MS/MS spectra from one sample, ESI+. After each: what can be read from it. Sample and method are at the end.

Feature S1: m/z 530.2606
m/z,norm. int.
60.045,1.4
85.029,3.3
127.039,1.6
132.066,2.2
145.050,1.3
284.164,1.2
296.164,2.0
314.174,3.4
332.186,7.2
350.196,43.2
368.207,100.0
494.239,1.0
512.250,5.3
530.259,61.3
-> C25H40NO11+; most likely C25H39NO11 as [M+H]+. No structure assigned. Estimated probability 0.90. Elutes at 1.9 min.
Annotated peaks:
  530.259 C25H40NO11+ precursor
  512.250 C25H38NO10+ (H2O lost)
  368.207 C19H30NO6+
  350.196 C19H28NO5+
  332.186 C19H26NO4+

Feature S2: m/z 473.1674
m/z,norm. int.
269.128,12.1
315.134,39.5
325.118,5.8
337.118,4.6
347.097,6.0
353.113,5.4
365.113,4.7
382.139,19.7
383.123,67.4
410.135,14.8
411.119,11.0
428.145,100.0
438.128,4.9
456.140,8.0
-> C22H25N4O8+; most likely C22H24N4O8 as [M+H]+. No structure assigned. Estimated probability 0.99. Elutes at 1.9 min.
Ranked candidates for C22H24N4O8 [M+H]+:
  NC(=O)C(O)C1NC(=O)C(N)Cc2ccc(O)c(c2)Oc2cccc(c2)CC(C(=O)O)NC1=O 20%
  NC(=O)C(O)C1N=C(O)C(N)Cc2ccc(O)c(c2)Oc2ccc(cc2)CC(C(=O)O)N=C1O 12%
  none of these 68%
Annotated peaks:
  456.140 C22H22N3O8+ (NH3 lost)
  438.128 C22H20N3O7+ (H2O + NH3 lost)
  428.145 C21H22N3O7+ (CH3NO lost)
  411.119 C21H19N2O7+ (CH6N2O lost)
  410.135 C21H20N3O6+ (CH5NO2 lost)
  383.123 C20H19N2O6+ (C2H6N2O2 lost)
  382.139 C20H20N3O5+ (C2H5NO3 lost)
  365.113 C20H17N2O5+
  353.113 C19H17N2O5+
  337.118 C19H17N2O4+
  325.118 C18H17N2O4+
  315.134 C17H19N2O4+
  269.128 C16H17N2O2+

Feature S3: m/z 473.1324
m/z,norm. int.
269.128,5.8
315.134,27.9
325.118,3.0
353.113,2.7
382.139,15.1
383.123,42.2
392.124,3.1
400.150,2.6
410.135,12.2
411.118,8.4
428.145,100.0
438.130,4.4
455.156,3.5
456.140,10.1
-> Not annotated. Elutes at 1.9 min.

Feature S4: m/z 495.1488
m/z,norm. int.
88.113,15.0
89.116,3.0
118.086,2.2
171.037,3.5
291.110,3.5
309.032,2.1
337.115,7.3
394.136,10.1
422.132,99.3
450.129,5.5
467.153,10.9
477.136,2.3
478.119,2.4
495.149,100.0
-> C22H24N4NaO8+; most likely C22H24N4O8 as [M+Na]+. No structure assigned. Estimated probability 0.96. Elutes at 1.9 min.
Ranked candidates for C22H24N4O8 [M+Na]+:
  NC(=O)C(O)C1NC(=O)C(N)Cc2ccc(O)c(c2)Oc2cccc(c2)CC(C(=O)O)NC1=O 16%
  NC(=O)C(O)C1N=C(O)C(N)Cc2ccc(O)c(c2)Oc2ccc(cc2)CC(C(=O)O)N=C1O 4%
  none of these 80%
Annotated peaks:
  495.149 C22H24N4NaO8+ precursor
  467.153 C21H24N4NaO7+ (CO lost)
  450.129 C21H21N3NaO7+ (CH3NO lost)
  422.132 C20H21N3NaO6+ (C2H3NO2 lost)
  88.113 C5H14N+

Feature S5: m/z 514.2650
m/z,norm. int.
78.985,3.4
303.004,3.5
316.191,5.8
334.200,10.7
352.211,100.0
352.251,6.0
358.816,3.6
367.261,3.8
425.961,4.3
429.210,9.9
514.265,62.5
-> C25H40NO10+; most likely C25H39NO10 as [M+H]+. No structure assigned. Estimated probability 0.90. Elutes at 2.1 min.
Annotated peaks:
  514.265 C25H40NO10+ precursor
  429.210 C21H33O9+ (C4H7NO lost)
  352.211 C19H30NO5+
  334.200 C19H28NO4+
  316.191 C19H26NO3+

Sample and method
Source: Malvaviscus arboreus
Instrument: Orbitrap Fusion
Material: leaf
Setting: botanical garden, adult live plants
Dataset: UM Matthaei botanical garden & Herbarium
